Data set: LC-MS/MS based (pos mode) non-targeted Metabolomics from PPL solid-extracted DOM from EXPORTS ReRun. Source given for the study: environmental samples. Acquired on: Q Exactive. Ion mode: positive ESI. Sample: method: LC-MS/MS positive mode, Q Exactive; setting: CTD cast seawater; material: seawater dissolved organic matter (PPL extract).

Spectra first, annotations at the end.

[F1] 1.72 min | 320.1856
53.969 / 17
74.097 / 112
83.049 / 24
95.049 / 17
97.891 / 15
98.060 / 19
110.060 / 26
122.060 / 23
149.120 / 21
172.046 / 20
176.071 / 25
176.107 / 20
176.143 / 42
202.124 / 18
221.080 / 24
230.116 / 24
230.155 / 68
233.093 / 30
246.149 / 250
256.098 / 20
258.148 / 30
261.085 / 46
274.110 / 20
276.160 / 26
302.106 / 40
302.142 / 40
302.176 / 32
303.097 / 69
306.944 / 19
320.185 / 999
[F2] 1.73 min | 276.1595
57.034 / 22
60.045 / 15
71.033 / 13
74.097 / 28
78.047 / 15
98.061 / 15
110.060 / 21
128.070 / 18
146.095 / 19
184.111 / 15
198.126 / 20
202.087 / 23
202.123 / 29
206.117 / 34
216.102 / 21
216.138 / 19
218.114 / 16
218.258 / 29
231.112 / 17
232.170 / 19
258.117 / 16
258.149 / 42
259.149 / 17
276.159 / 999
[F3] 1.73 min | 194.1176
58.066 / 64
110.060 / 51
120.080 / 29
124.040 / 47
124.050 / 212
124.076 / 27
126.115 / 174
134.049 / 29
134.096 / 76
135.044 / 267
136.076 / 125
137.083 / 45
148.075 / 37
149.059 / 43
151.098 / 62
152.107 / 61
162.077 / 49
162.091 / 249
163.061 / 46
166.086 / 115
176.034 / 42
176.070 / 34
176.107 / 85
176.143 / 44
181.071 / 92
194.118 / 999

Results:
F1 (320.1856): Ion formula C18H26NO4+; adduct and structure open. Estimated probability 0.96.
Annotated peaks: 74.097 C4H12N+ | 83.049 C5H7O+ | 95.049 C6H7O+ | 98.060 C5H8NO+ | 110.060 C6H8NO+ | 122.060 C7H8NO+ | 176.071 C10H10NO2+ | 176.107 C11H14NO+ | 176.143 C12H18N+ | 202.124 C13H16NO+ | 230.155 C15H20NO+ loss of C3H6O3 | 246.149 C15H20NO2+ loss of C3H6O2 | 276.160 C16H22NO3+ loss of C2H4O | 302.176 C18H24NO3+ loss of H2O | 320.185 precursor
F2 (276.1595): Ion formula C16H22NO3+; adduct and structure open. Estimated probability 0.94.
Annotated peaks: 57.034 C3H5O+ | 60.045 C2H6NO+ | 74.097 C4H12N+ | 78.047 C6H6+• | 98.061 C5H8NO+ | 110.060 C6H8NO+ | 128.070 C6H10NO2+ | 202.087 C12H12NO2+ loss of C4H10O | 202.123 C13H16NO+ loss of C3H6O2 | 216.102 C13H14NO2+ loss of C3H8O | 216.138 C14H18NO+ loss of C2H4O2 | 232.170 C15H22NO+ loss of CO2 | 258.149 C16H20NO2+ loss of H2O | 276.159 precursor
F3 (194.1176): Ion formula C11H16NO2+; adduct and structure open.
Annotated peaks: 58.066 C3H8N+ | 110.060 C6H8NO+ loss of C5H8O | 120.080 C8H10N+ loss of C3H6O2 | 124.040 C6H6NO2+ loss of C5H10 | 124.076 C7H10NO+ loss of C4H6O | 134.096 C9H12N+ loss of C2H4O2 | 135.044 C8H7O2+ loss of C3H9N | 136.076 C8H10NO+ loss of C3H6O | 148.075 C9H10NO+ loss of C2H6O | 149.059 C9H9O2+ loss of C2H7N | 152.107 C9H14NO+ loss of C2H2O | 162.091 C10H12NO+ loss of CH4O | 166.086 C9H12NO2+ loss of C2H4 | 176.107 C11H14NO+ loss of H2O | 194.118 precursor
